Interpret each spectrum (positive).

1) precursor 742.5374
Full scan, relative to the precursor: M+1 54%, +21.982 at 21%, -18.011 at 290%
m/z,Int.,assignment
601.518,100,C39H69O4+
184.073,36,C5H15NO4P+
742.527,24,
683.518,14,
327.289,14,C20H39O3+
164.008,13,
699.483,12,C38H70NO8P+•
602.522,5,
559.525,4,
579.525,3,
185.077,3,
313.273,2,
682.517,2,
Result: Composition C41H77NO8P+; not identified further. Class: Glycerophospholipids. tR 7.5 min. Energy setting: 23.

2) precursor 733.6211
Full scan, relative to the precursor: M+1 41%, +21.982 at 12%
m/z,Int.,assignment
184.073,100,C5H15NO4P+
185.077,4,
Result: C41H86N2O6P+; most likely C41H85N2O6P as [M+H]+. No structure assigned. Class: Sphingolipids. tR 7.6 min. Energy setting: 23.

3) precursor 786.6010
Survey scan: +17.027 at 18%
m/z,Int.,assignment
184.073,100,C5H15NO4P+
786.599,26,precursor
728.523,2,
727.516,2,
Result: Lipid: PC 36:2 (C44H84NO8P, [M+H]+). tR 7.6 min. Energy setting: 23.

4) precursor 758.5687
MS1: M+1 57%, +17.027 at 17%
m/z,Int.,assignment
184.073,100,C5H15NO4P+
758.570,21,precursor
617.541,6,
299.061,3,
Result: Level 3: PC 34:2 | C42H80NO8P | [M+H]+. tR 7.6 min. Energy setting: 23.

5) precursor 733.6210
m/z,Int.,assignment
184.073,100,C5H15NO4P+
592.537,93,
591.534,6,
185.077,5,
593.541,5,
Result: C41H86N2O6P+; most likely C41H85N2O6P as [M+H]+. No structure assigned. Class: Sphingolipids. tR 7.6 min. Energy setting: 23.

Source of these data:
Source: Homo sapiens
Mass spectrometer: Thermo Orbitrap Exploris 240
Sample: material: cultured fibroblast cells; treatment: mock infection; strain: HFF-hTERT fibroblasts; time: 72 hours post infection; infection status: Uninfected; chromatography: Reversed phase; Phenomenex Kinetex C18 (100 x 2.1mm,2.6um)
Title: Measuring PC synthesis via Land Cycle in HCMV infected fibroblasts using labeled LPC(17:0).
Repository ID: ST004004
